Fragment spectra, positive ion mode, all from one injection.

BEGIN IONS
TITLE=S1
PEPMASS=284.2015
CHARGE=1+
144.0800 6 C10H10N+
172.0751 5 C11H10NO+
173.0837 78 C11H11NO+•
174.0877 9
184.0770 12
186.0920 14 C12H12NO+ (loss of C7H14)
187.0969 8
198.0909 8 C13H12NO+ (loss of C6H14)
199.0987 6
284.2009 100 precursor
END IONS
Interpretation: Likely formula C19H25NO ([M+H]+, ion C19H26NO+). It comes off at 18.7 min.
Chance of each structure for C19H25NO [M+H]+: 3-methyl-2-[(E)-non-2-enyl]-1H-quinolin-4-one, CCCCCCC=CCc1[nH]c2ccccc2c(=O)c1C, p=30%; 2-methyl-3-[(Z)-non-2-enyl]-1H-quinolin-4-one, CCCCCCC=CCc1c(C)[nH]c2ccccc2c1=O, p=6%; other, p=64%

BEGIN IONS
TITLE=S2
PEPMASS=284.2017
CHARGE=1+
144.0808 8 C10H10N+
172.0750 5 C11H10NO+
173.0834 72 C11H11NO+•
174.0883 9
184.0758 11 C12H10NO+
186.0912 7 C12H12NO+ (loss of C7H14)
187.1004 6
198.0909 9 C13H12NO+ (loss of C6H14)
284.2013 100 precursor
END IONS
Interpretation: Likely formula C19H25NO ([M+H]+, ion C19H26NO+). Class: Quinolines and derivatives. It comes off at 18.5 min.
Chance of each structure for C19H25NO [M+H]+: 3-methyl-2-[(E)-non-2-enyl]-1H-quinolin-4-one, CCCCCCC=CCc1[nH]c2ccccc2c(=O)c1C, p=30%; 2-methyl-3-[(Z)-non-2-enyl]-1H-quinolin-4-one, CCCCCCC=CCc1c(C)[nH]c2ccccc2c1=O, p=6%; other, p=64%

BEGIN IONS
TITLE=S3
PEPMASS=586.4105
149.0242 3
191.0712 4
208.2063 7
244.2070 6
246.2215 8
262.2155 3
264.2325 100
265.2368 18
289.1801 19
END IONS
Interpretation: No confident match or formula. It comes off at 18.1 min.

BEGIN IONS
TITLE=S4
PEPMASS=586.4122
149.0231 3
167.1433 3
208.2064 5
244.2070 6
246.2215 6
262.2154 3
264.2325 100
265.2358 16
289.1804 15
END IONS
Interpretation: Not annotated. It comes off at 18.1 min.

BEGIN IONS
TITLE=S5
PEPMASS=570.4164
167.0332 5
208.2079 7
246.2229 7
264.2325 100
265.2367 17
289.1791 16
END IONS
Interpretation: Unassigned. It comes off at 18.4 min.

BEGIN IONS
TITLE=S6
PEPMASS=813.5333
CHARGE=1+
169.0479 3 C6H10NaO4+
267.1942 4
295.2234 7 C16H32NaO3+
315.1056 51 C12H20NaO8+
316.1079 7
333.1165 7 C12H22NaO9+
441.2866 2
521.4182 22
522.4241 8
559.3110 3 C28H47O11+
587.3412 4
667.4759 6 C36H68NaO9+
813.5310 100 precursor
END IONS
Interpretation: Likely formula C42H78O13 ([M+Na]+, ion C42H78NaO13+). It comes off at 18.6 min.
Chance of each structure for C42H78O13 [M+Na]+: CCCCCCCCCCCCCC(CC(=O)O)OC(=O)CC(CCCCCCCCCCC)OC1OC(C)C(O)C(O)C1OC1OC(C)C(O)C(O)C1O (in silico), p=8%; CCCCCCCCCCCCCC(CC(=O)OC(CCCCCCCCCCC)CC(=O)O)OC1OC(C)C(O)C(O)C1OC1OC(C)C(O)C(O)C1O (in silico), p=5%; other, p=87%

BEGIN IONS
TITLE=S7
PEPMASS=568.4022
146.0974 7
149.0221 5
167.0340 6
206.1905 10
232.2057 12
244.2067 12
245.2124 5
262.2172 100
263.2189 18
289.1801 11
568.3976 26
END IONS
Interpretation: Unassigned. It comes off at 18.0 min.

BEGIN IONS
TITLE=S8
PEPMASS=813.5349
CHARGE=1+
169.0479 3 C6H10NaO4+
267.1928 3 C14H28NaO3+
295.2256 4
315.1054 38 C12H20NaO8+
316.1082 4
333.1162 5 C12H22NaO9+
521.4183 18
522.4202 6
559.3104 2
587.3389 3 C28H52NaO11+
667.4719 6
668.4767 2
813.5305 100 precursor
END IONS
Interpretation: Likely formula C42H78O13 ([M+Na]+, ion C42H78NaO13+). It comes off at 18.6 min.
Chance of each structure for C42H78O13 [M+Na]+: CCCCCCCCCCCCCC(CC(=O)O)OC(=O)CC(CCCCCCCCCCC)OC1OC(C)C(O)C(O)C1OC1OC(C)C(O)C(O)C1O (in silico), p=8%; CCCCCCCCCCCCCC(CC(=O)OC(CCCCCCCCCCC)CC(=O)O)OC1OC(C)C(O)C(O)C1OC1OC(C)C(O)C(O)C1O (in silico), p=5%; other, p=87%

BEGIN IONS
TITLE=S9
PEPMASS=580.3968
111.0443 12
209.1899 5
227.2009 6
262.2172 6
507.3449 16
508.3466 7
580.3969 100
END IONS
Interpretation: Unknown. It comes off at 17.7 min.

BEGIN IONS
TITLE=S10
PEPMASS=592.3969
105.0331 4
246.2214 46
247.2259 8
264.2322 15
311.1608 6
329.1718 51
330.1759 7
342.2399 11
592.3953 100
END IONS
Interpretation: Unknown. It comes off at 18.4 min.

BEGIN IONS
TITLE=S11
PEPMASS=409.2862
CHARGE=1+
120.0806 15 C8H10N+
132.0807 5 C9H10N+
150.0918 4 C9H12NO+
176.1083 5
204.1749 79 C14H22N+
205.1785 14
260.2015 100 C17H26NO+
261.2046 19
336.2328 9 C23H30NO+ (loss of C3H7NO)
354.2430 8 C23H32NO2+ (loss of C3H5N)
END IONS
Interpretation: Likely formula C26H36N2O2 ([M+H]+, ion C26H37N2O2+). It comes off at 17.8 min.

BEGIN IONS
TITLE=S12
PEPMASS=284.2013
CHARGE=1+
144.0810 8 C10H10N+
172.0755 6 C11H10NO+
173.0834 66 C11H11NO+•
174.0880 10
184.0754 10 C12H10NO+
186.0921 9 C12H12NO+ (loss of C7H14)
187.0980 4
198.0917 8 C13H12NO+ (loss of C6H14)
284.2013 100 precursor
END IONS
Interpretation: Likely formula C19H25NO ([M+H]+, ion C19H26NO+). It comes off at 18.9 min.
Chance of each structure for C19H25NO [M+H]+: 3-methyl-2-[(E)-non-2-enyl]-1H-quinolin-4-one, CCCCCCC=CCc1[nH]c2ccccc2c(=O)c1C, p=30%; 2-methyl-3-[(Z)-non-2-enyl]-1H-quinolin-4-one, CCCCCCC=CCc1c(C)[nH]c2ccccc2c1=O, p=6%; other, p=64%

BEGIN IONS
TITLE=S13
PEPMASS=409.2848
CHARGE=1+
120.0804 13 C8H10N+
132.0803 6 C9H10N+
176.1077 5 C11H14NO+
204.1748 83 C14H22N+
205.1777 11
260.2010 100 C17H26NO+
261.2047 19
336.2337 6
END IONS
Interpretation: Likely formula C26H36N2O2 ([M+H]+, ion C26H37N2O2+). It comes off at 17.9 min.

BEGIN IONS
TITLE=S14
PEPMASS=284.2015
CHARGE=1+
144.0814 7 C10H10N+
172.0763 5 C11H10NO+
173.0836 71 C11H11NO+•
174.0901 12
184.0765 10 C12H10NO+
186.0916 8 C12H12NO+ (loss of C7H14)
187.0979 4
198.0923 11 C13H12NO+ (loss of C6H14)
200.1074 5 C13H14NO+ (loss of C6H12)
212.1066 5 C14H14NO+ (loss of C5H12)
284.2015 100 precursor
END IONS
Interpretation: Likely formula C19H25NO ([M+H]+, ion C19H26NO+). It comes off at 18.9 min.
Chance of each structure for C19H25NO [M+H]+: 3-methyl-2-[(E)-non-2-enyl]-1H-quinolin-4-one, CCCCCCC=CCc1[nH]c2ccccc2c(=O)c1C, p=30%; 2-methyl-3-[(Z)-non-2-enyl]-1H-quinolin-4-one, CCCCCCC=CCc1c(C)[nH]c2ccccc2c1=O, p=6%; other, p=64%

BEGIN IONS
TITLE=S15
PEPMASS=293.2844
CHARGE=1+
69.0688 3
79.0538 5 C6H7+
81.0695 8 C6H9+
83.0858 2 C6H11+
93.0696 9 C7H9+
95.0855 9 C7H11+
97.0643 24 C6H9O+
98.0672 3
107.0852 7 C8H11+
111.0811 8 C7H11O+
121.1007 3 C9H13+
195.1748 9 C13H23O+ (loss of C7H14)
293.2841 100 precursor
END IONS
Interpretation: The ion is C20H37O+. It comes off at 18.4 min.

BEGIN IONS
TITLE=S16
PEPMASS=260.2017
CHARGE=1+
118.0658 7 C8H8N+
119.0731 6 C8H9N+•
120.0809 56 C8H10N+
132.0812 30 C9H10N+
133.0867 5
134.0968 7 C9H12N+
136.0769 4
150.0922 7 C9H12NO+
176.1073 9 C11H14NO+ (loss of C6H12)
204.1746 46 C14H22N+ (loss of C3H4O)
205.1804 6
260.2012 100 precursor
END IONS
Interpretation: The ion is C17H26NO+. It comes off at 17.8 min.

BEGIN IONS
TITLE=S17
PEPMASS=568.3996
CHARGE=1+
146.0960 6 C10H12N+
167.0336 6 C8H7O4+
167.1435 5 C11H19O+
206.1905 6 C14H24N+
232.2061 10 C16H26N+
244.2063 9 C17H26N+
245.2135 4
262.2172 100 C17H28NO+
263.2208 14
289.1800 12 C18H25O3+
568.3998 27 precursor
END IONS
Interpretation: Level 4: C35H54NO5+. It comes off at 18.0 min.

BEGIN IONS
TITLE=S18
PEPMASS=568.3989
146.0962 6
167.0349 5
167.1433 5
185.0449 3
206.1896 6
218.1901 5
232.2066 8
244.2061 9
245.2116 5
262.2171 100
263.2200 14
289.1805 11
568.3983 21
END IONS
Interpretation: Not annotated. It comes off at 18.0 min.

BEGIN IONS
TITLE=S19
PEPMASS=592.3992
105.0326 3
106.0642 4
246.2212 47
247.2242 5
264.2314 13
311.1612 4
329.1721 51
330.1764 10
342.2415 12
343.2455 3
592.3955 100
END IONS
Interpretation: Not annotated. It comes off at 18.4 min.

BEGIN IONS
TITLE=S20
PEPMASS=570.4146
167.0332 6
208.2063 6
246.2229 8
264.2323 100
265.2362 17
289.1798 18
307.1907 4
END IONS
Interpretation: Unknown. It comes off at 18.5 min.

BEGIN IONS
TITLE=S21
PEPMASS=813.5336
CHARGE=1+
295.2255 4
315.1055 34 C12H20NaO8+
333.1160 5 C12H22NaO9+
441.2959 8
521.4166 18 C30H58NaO5+
522.4215 6
667.4742 7 C36H68NaO9+
813.5321 100 precursor
END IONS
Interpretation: Likely formula C42H78O13 ([M+Na]+, ion C42H78NaO13+). It comes off at 18.8 min.
Chance of each structure for C42H78O13 [M+Na]+: CCCCCCCCCCCCCC(CC(=O)O)OC(=O)CC(CCCCCCCCCCC)OC1OC(C)C(O)C(O)C1OC1OC(C)C(O)C(O)C1O (in silico), p=8%; CCCCCCCCCCCCCC(CC(=O)OC(CCCCCCCCCCC)CC(=O)O)OC1OC(C)C(O)C(O)C1OC1OC(C)C(O)C(O)C1O (in silico), p=5%; other, p=87%

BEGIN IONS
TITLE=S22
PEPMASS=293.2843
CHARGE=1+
81.0694 7 C6H9+
93.0696 10 C7H9+
95.0851 9 C7H11+
97.0644 28 C6H9O+
107.0856 9 C8H11+
111.0801 5 C7H11O+
195.1735 7 C13H23O+ (loss of C7H14)
293.2849 100 precursor
END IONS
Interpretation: The ion is C20H37O+. It comes off at 18.4 min.

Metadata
Source: Burkholderia thailandensis
Acquired on: impact II
Study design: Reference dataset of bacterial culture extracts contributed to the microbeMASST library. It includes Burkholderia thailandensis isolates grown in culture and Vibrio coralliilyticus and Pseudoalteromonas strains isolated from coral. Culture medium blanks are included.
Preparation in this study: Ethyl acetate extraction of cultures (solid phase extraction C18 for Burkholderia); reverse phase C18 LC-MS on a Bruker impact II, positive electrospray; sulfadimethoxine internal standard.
Material: bacterial culture extract
